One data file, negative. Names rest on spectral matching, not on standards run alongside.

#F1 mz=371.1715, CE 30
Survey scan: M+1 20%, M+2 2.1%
pk 59.0136 17; pk 101.0242 534 (C4H5O3-); pk 115.0397 38 (C5H7O3-); pk 125.1308 17; pk 141.0916 62 (C8H13O2-); pk 207.1386 80 (C13H19O2-); pk 225.1495 54 (C13H21O3-); pk 251.1277 43 (C14H19O4-); pk 269.1391 353 (C14H21O5-); pk 270.1420 29; pk 353.1604 50 (C18H25O7- (loss of H2O)); pk 371.1702 999 (precursor)
ID: The ion is C18H27O8-. Confidence 0.99. Eluted at 585 s.

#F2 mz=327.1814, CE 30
pk 59.0138 77 (C2H3O2-); pk 73.0294 185 (C3H5O2-); pk 129.0342 10; pk 134.0372 24; pk 135.0450 64 (C8H7O2-); pk 146.9377 14; pk 147.0448 97 (C9H7O2-); pk 161.0242 13; pk 162.0321 575 (C9H6O3-•); pk 163.0399 999 (C9H7O3-); pk 164.0436 37; pk 165.0555 354 (C9H9O3-); pk 166.0592 14; pk 253.1447 80 (C14H21O4- (loss of C3H6O2)); pk 265.1799 21; pk 267.1597 68 (C15H23O4- (loss of C2H4O2)); pk 283.1910 18; pk 297.0757 20; pk 309.0769 17; pk 327.1812 446 (precursor)
ID: The ion is C17H27O6-. Confidence 0.98. Eluted at 576 s.

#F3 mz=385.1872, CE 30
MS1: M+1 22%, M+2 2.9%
pk 59.0139 64 (C2H3O2-); pk 83.0500 13 (C5H7O-); pk 87.0086 13 (C3H3O3-); pk 115.0399 240 (C5H7O3-); pk 117.0171 9; pk 141.0918 35 (C8H13O2-); pk 153.0923 11 (C9H13O2-); pk 188.8731 8; pk 189.1296 14; pk 207.1389 74 (C13H19O2-); pk 225.1496 31 (C13H21O3-); pk 251.1285 43 (C14H19O4-); pk 269.1393 217 (C14H21O5-); pk 269.1683 9; pk 270.1434 10; pk 367.1750 80 (C19H27O7- (loss of H2O)); pk 370.0335 9; pk 385.1860 999 (precursor)
ID: The ion is C19H29O8-. Confidence 0.98. Eluted at 612 s.

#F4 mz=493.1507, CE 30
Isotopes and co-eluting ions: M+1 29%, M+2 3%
pk 67.9277 264; pk 109.0296 89 (C6H5O2-); pk 117.0343 76 (C8H5O-); pk 121.0293 66 (C7H5O2-); pk 133.0284 62 (C8H5O2-); pk 135.0451 113 (C8H7O2-); pk 137.0242 633 (C7H5O3-); pk 145.0298 51 (C9H5O2-); pk 147.0454 120 (C9H7O2-); pk 161.0254 63; pk 163.0403 145 (C9H7O3-); pk 165.0558 335 (C9H9O3-); pk 175.0394 52 (C10H7O3-); pk 179.0352 200 (C9H7O4-); pk 297.0763 58 (C17H13O5-); pk 299.0928 98 (C17H15O5-); pk 327.0871 999 (C18H15O6-); pk 328.0911 118; pk 329.1029 638 (C18H17O6-); pk 354.2235 52; pk 475.1391 52 (C27H23O8- (loss of H2O)); pk 493.1509 684 (precursor)
ID: The ion is C27H25O9-. Confidence 1.00. Eluted at 556 s.

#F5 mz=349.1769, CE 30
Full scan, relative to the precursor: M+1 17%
pk 56.9427 37; pk 59.0138 380 (C2H3O2-); pk 61.9884 90; pk 87.0559 38; pk 108.0816 56 (C7H10N-); pk 120.0821 45 (C8H10N-); pk 124.0765 367 (C7H10NO-); pk 134.0975 65 (C9H12N-); pk 136.1128 76 (C9H14N-); pk 162.0321 186 (C9H6O3-•); pk 168.8813 44; pk 221.2301 42; pk 233.1660 206 (C14H21N2O-); pk 261.1966 95 (C16H25N2O- (loss of C2O4)); pk 273.1616 65; pk 305.1870 999 (C17H25N2O3- (loss of CO2)); pk 306.1911 61; pk 349.1747 700 (precursor)
ID: Likely formula C18H26N2O5 ([M-H]-, ion C18H25N2O5-). Likely class: Carboxylic acids and derivatives. Confidence 0.91. Eluted at 565 s.
Structure candidates for C18H26N2O5 [M-H]-, most likely first: disofenin, CC(C)c1cccc(C(C)C)c1NC(=O)CN(CC(=O)O)CC(=O)O (41%); none of these (59%)

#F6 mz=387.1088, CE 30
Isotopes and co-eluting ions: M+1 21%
pk 59.0138 81 (C2H3O2-); pk 123.0450 14; pk 133.0290 11; pk 135.0452 47 (C8H7O2-); pk 136.0528 65; pk 148.0164 37; pk 149.0243 22; pk 150.0319 93; pk 151.0764 31; pk 153.0561 47 (C8H9O3-); pk 163.0398 159 (C9H7O3-); pk 177.0193 17; pk 195.0660 999 (C10H11O4-); pk 196.0694 37; pk 216.9079 10; pk 311.0924 34; pk 343.1193 85 (C19H19O6- (loss of CO2)); pk 387.1086 94 (precursor)
ID: The ion is C20H19O8-. Confidence 1.00. Eluted at 562 s.

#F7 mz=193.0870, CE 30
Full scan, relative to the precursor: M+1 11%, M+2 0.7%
pk 67.9403 82; pk 90.9333 44; pk 149.0970 77 (C10H13O- (loss of CO2)); pk 175.0763 336 (C11H11O2- (loss of H2O)); pk 176.0804 22; pk 193.0868 999 (precursor)
ID: Likely formula C11H14O3 ([M-H]-, ion C11H13O3-). Confidence 0.99. Eluted at 566 s.
Structure candidates for C11H14O3 [M-H]-, most likely first: 5-(3-hydroxyphenyl)pentanoic Acid, O=C(O)CCCCc1cccc(O)c1 (13%); 5-(4-hydroxyphenyl) valeric acid, O=C(O)CCCCc1ccc(O)cc1 (13%); 5-(2-hydroxyphenyl)pentanoic acid, O=C(O)CCCCc1ccccc1O (4%); none of these (70%)

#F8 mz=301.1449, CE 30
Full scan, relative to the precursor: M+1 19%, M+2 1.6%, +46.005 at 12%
pk 78.8973 8; pk 92.9869 10; pk 93.0346 9; pk 93.0467 8; pk 107.0499 16 (C7H7O- (*Cc1cccc(O)c1)); pk 108.0224 11; pk 109.0653 11 (C7H9O-); pk 121.0291 15 (C7H5O2-); pk 139.8408 9; pk 146.0732 10; pk 149.0610 13 (C9H9O2- (*C(CO)Cc1cccc(O)c1)); pk 241.1231 37 (C16H17O2- (loss of C2H4O2)); pk 253.1232 350 (C17H17O2- (loss of CH4O2)); pk 254.1273 26; pk 271.1339 103 (C17H19O3- (loss of CH2O)); pk 283.1341 16 (C18H19O3- (loss of H2O)); pk 301.1443 999 (precursor)
ID: Putatively Enterodiol (C18H22O4, [M-H]-): c1cc(O)cc(CC(CO)C(CO)Cc2cccc(O)c2)c1. Belongs to Dibenzylbutane lignans. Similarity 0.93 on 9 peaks. Eluted at 557 s.

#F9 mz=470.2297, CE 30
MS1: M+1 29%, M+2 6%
pk 59.0136 29; pk 91.9074 26; pk 110.0603 24; pk 122.0608 102 (C7H8NO-); pk 124.0764 149 (C7H10NO-); pk 134.0974 186 (C9H12N-); pk 229.1345 165 (C14H17N2O-); pk 255.1136 22; pk 257.1658 191 (C16H21N2O-); pk 259.1816 194 (C16H23N2O-); pk 291.1711 26; pk 354.2184 301 (C21H28N3O2-); pk 355.2206 21; pk 366.2180 38 (C22H28N3O2-); pk 382.2495 306 (C23H32N3O2- (loss of C2O4)); pk 383.2509 33; pk 424.2802 29; pk 426.2392 779 (C24H32N3O4- (loss of CO2)); pk 427.2431 58; pk 444.8568 22; pk 470.2289 999 (precursor)
ID: Likely formula C25H33N3O6 ([M-H]-, ion C25H32N3O6-). Likely class: Tetrapyrroles and derivatives. Confidence 0.97. Eluted at 610 s.

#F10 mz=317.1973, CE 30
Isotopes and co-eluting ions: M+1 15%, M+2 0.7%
pk 67.9170 90; pk 67.9210 28; pk 111.0815 21 (C7H11O-); pk 112.9856 22; pk 120.0809 16; pk 120.1379 14; pk 131.0929 16; pk 145.1116 16; pk 164.8078 17; pk 187.0965 15 (C9H15O4-); pk 219.1752 51 (C15H23O- (loss of CH6O5)); pk 237.1857 63 (C15H25O2- (loss of CH4O4)); pk 244.9072 17; pk 255.1954 24 (C15H27O3- (loss of CH2O3)); pk 257.1761 41 (C14H25O4- (loss of C2H4O2)); pk 263.1648 51 (C16H23O3- (loss of 3 H2O)); pk 281.1760 106 (C16H25O4- (loss of 2 H2O)); pk 299.1856 140 (C16H27O5- (loss of H2O)); pk 317.1967 999 (precursor)
ID: The ion is C16H29O6-. Likely class: Fatty Acyls. Confidence 1.00. Eluted at 559 s.

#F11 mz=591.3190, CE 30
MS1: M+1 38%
pk 59.0138 44 (C2H3O2-); pk 120.0816 639 (C8H10N-); pk 124.0766 560 (C7H10NO-); pk 134.0978 137 (C9H12N-); pk 164.0718 84 (C9H10NO2-); pk 219.1502 65 (C13H19N2O-); pk 243.1504 159 (C15H19N2O-); pk 245.1658 409 (C15H21N2O-); pk 247.1821 95 (C15H23N2O-); pk 253.1707 237 (C17H21N2-); pk 255.1507 40 (C16H19N2O-); pk 257.1668 87; pk 259.1813 133 (C16H23N2O-); pk 289.1555 104 (C16H21N2O3-); pk 291.1714 413 (C16H23N2O3-); pk 378.2549 301 (C24H32N3O-); pk 379.2610 52; pk 422.2431 105 (C22H34N2O6-•); pk 503.3394 42 (C31H43N4O2- (loss of C2O4)); pk 547.3286 617 (C32H43N4O4- (loss of CO2)); pk 548.3315 81; pk 591.3187 999 (precursor)
ID: Likely formula C33H44N4O6 ([M-H]-, ion C33H43N4O6-). Likely class: Tetrapyrroles and derivatives. Confidence 0.99. Eluted at 564 s.
Structure candidates for C33H44N4O6 [M-H]-, most likely first: Urobilinogen, CCC1=C(C)C(Cc2[nH]c(Cc3[nH]c(CC4NC(=O)C(C)=C4CC)c(C)c3CCC(=O)O)c(CCC(=O)O)c2C)NC1=O (42%); none of these (58%)

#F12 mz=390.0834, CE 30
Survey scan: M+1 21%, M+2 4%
pk 61.9883 999; pk 69.0032 13; pk 69.0066 19; pk 162.0326 15; pk 163.0404 43 (C9H7O3-)
ID: Level 4: C18H16NO9-. Eluted at 563 s.

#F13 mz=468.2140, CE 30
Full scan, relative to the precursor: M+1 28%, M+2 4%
pk 52.0258 44; pk 61.8926 27; pk 81.0512 24; pk 122.0607 40 (C7H8NO-); pk 124.0767 164 (C7H10NO-); pk 134.0971 42 (C9H12N-); pk 178.0515 22; pk 240.1271 100 (C15H16N2O-•); pk 241.1332 52; pk 255.1232 50 (C13H19O5-); pk 255.1501 999 (C16H19N2O-); pk 256.1552 90; pk 257.1654 39; pk 299.1394 148 (C17H19N2O3-); pk 301.0496 24; pk 343.1305 237 (C18H19N2O5-); pk 344.1392 22; pk 358.2245 31; pk 424.2248 155 (C24H30N3O4- (loss of CO2)); pk 468.2132 643 (precursor)
ID: Likely formula C25H31N3O6 ([M-H]-, ion C25H30N3O6-). Confidence 0.94. Eluted at 595 s.

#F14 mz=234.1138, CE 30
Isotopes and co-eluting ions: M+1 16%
pk 59.8989 36; pk 72.0089 48 (C2H2NO2-); pk 86.0610 252 (C4H8NO-); pk 91.0551 152 (C7H7-); pk 98.0609 158 (C5H8NO-); pk 147.0450 307 (C9H7O2- (loss of C4H9NO)); pk 164.0713 999 (C9H10NO2- (loss of C4H6O)); pk 234.1133 647 (precursor)
ID: The ion is C13H16NO3-. Likely class: Carboxylic acids and derivatives. Confidence 1.00. Eluted at 567 s.

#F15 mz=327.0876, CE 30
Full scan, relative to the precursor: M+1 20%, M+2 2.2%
pk 97.0274 13; pk 101.9922 12; pk 135.0448 73 (C8H7O2-); pk 146.9382 26; pk 147.0450 86 (C9H7O2-); pk 162.0321 543 (C9H6O3-•); pk 163.0399 999 (C9H7O3-); pk 164.0434 29; pk 165.0555 376 (C9H9O3-); pk 172.9652 13; pk 189.0978 11; pk 265.1815 13; pk 283.1909 23; pk 297.0771 27; pk 309.0749 14; pk 309.2059 22; pk 327.0888 14 (precursor)
ID: The ion is C18H15O6-. Likely class: Benzodioxanes. Confidence 1.00. Eluted at 555 s.

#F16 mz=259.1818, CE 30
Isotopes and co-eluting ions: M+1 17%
pk 102.9484 14; pk 124.0763 23; pk 134.0974 892 (C9H12N-); pk 135.1006 29; pk 146.9385 28; pk 259.1813 999 (precursor)
ID: The ion is C16H23N2O-. Confidence 1.00. Eluted at 550 s.

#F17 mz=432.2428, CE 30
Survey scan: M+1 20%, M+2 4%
pk 69.0063 59; pk 89.0066 516 (C3H5OS-); pk 154.8159 27; pk 171.0850 55 (C9H15OS-); pk 173.1000 49 (C9H17OS-); pk 189.0954 210 (C9H17O2S-); pk 193.1931 32; pk 196.1337 54 (C11H18NO2-); pk 198.1502 179 (C11H20NO2-); pk 210.1501 80 (C12H20NO2-); pk 236.1646 61 (C14H22NO2-); pk 292.2289 42 (C18H30NO2-); pk 318.2449 34; pk 354.2650 93 (C20H36NO4- (loss of CH2O2S)); pk 370.2413 95 (C20H36NO3S- (loss of CH2O3)); pk 382.7703 30; pk 388.2524 505 (C20H38NO4S- (loss of CO2)); pk 389.2565 38; pk 432.2421 999 (precursor)
ID: Best ion formula, uncertain: C21H38NO6S-. Confidence 0.51. Eluted at 594 s.

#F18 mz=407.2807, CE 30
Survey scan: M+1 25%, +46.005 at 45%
pk 58.9614 7; pk 61.0200 8; pk 61.9882 9; pk 63.9405 7; pk 69.0344 8 (C4H5O-); pk 343.2654 14; pk 359.2581 39 (C23H35O3- (loss of CH4O2)); pk 361.2734 41 (C23H37O3- (loss of CH2O2)); pk 363.2917 14; pk 407.2800 999 (precursor)
ID: The ion is C24H39O5-. Likely class: Steroids and steroid derivatives. Confidence 1.00. Eluted at 592 s.

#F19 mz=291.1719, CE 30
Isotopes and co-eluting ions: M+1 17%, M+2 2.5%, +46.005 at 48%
pk 57.0640 22; pk 59.0139 175 (C2H3O2-); pk 62.9479 18; pk 118.8702 17; pk 120.0814 54 (C8H10N-); pk 122.0969 38 (C8H12N-); pk 124.0767 522 (C7H10NO-); pk 155.9459 21; pk 165.1031 94 (C9H13N2O-); pk 219.1505 99 (C13H19N2O- (loss of C3H4O2)); pk 238.8197 20; pk 247.1811 106 (C15H23N2O- (loss of CO2)); pk 291.1713 999 (precursor)
ID: Best ion formula, uncertain: C16H23N2O3-. Confidence 0.88. Eluted at 607 s.
Structure candidates for C16H24N2O3 [M-H]-, most likely first: CCn1c(C)cc(C(=O)NC2CCC(C(=O)O)CC2)c1C (11%); none of these (89%)

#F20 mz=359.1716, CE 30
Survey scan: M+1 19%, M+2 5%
pk 59.0139 100 (C2H3O2-); pk 75.0810 17; pk 87.0087 332 (C3H3O3-); pk 99.0084 30 (C4H3O3-); pk 115.0399 353 (C5H7O3-); pk 171.1024 37 (C9H15O3-); pk 181.1230 49 (C11H17O2-); pk 199.1336 99 (C11H19O3-); pk 207.1024 64 (C12H15O3-); pk 209.1553 36 (C13H21O2-); pk 225.1132 172 (C12H17O4-); pk 227.1648 72 (C13H23O3-); pk 243.1235 462 (C12H19O5-); pk 253.1441 25 (C14H21O4-); pk 271.1552 179 (C14H23O5- (loss of C3H4O3)); pk 315.1833 90; pk 326.3315 18; pk 359.1707 999 (precursor)
ID: Likely formula C17H28O8 ([M-H]-, ion C17H27O8-). Confidence 0.87. Eluted at 588 s.

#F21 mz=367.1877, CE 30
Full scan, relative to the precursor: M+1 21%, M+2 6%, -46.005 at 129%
pk 56.0481 56; pk 66.9425 41; pk 109.8592 50; pk 124.0768 50 (C7H10NO-); pk 127.0757 53 (C7H11O2-); pk 134.0975 430 (C9H12N-); pk 259.1813 999 (C16H23N2O-); pk 260.1859 68; pk 273.1595 55; pk 291.1714 181 (C16H23N2O3- (loss of C2H4O3)); pk 303.1714 103 (C17H23N2O3- (loss of CH2O2 + H2O))
ID: Formula only (level 4): ion C18H27N2O6-; adduct uncertain. Eluted at 549 s.

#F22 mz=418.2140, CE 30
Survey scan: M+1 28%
pk 68.0981 59; pk 116.0504 999 (C8H6N-); pk 117.0539 25; pk 142.0660 20; pk 224.0935 11; pk 233.1084 37; pk 234.1139 14; pk 249.1396 349 (C17H17N2-); pk 250.1427 24; pk 257.1680 12; pk 293.1295 37; pk 358.1919 107 (C23H24N3O- (loss of C2H4O2)); pk 372.2071 12; pk 374.2234 152 (C24H28N3O- (loss of CO2)); pk 418.2132 585 (precursor)
ID: The ion is C25H28N3O3-. Confidence 0.96. Eluted at 561 s.

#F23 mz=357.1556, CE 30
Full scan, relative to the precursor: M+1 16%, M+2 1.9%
pk 59.0136 21 (C2H3O2-); pk 65.0928 19; pk 87.0087 494 (C3H3O3-); pk 107.1481 18; pk 115.0399 33 (C5H7O3-); pk 141.0922 52 (C8H13O2-); pk 143.9029 20; pk 197.1181 24 (C11H17O3-); pk 207.1391 121 (C13H19O2-); pk 225.1475 38; pk 244.2814 19; pk 251.1278 61 (C14H19O4-); pk 269.1392 410 (C14H21O5- (loss of C3H4O3)); pk 313.1658 101 (C16H25O6- (loss of CO2)); pk 357.1550 999 (precursor)
ID: The ion is C17H25O8-. Confidence 0.98. Eluted at 564 s.

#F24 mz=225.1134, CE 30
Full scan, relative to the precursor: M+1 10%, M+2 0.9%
pk 59.0138 27; pk 61.9882 56; pk 69.1012 47; pk 73.0295 93 (C3H5O2-); pk 103.9198 31; pk 104.9280 118; pk 163.1129 83 (C11H15O- (loss of CH2O3)); pk 180.9178 23; pk 180.9467 24; pk 181.1232 999 (C11H17O2- (loss of CO2)); pk 182.1268 47; pk 196.9266 21; pk 225.1134 62 (precursor)
ID: Likely formula C12H18O4 ([M-H]-, ion C12H17O4-). Confidence 0.99. Eluted at 610 s.
Structure candidates for C12H18O4 [M-H]-, most likely first: 2,9-dimethyldec-5-ynedioic acid, CC(CCC#CCCC(C)C(=O)O)C(=O)O (15%); none of these (85%)

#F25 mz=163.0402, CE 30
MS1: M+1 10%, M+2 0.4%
pk 61.9883 23; pk 68.9362 16; pk 69.9992 21; pk 81.0584 13; pk 107.0501 16 (C7H7O- (loss of C2O2)); pk 134.0374 27 (C8H6O2-•); pk 135.0453 88 (C8H7O2- (loss of CO)); pk 138.9634 14; pk 163.0400 999 (precursor)
ID: The ion is C9H7O3-. Confidence 0.99. Eluted at 578 s.

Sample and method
Acquired on: Thermo Scientific Q Exactive Plus
Accession: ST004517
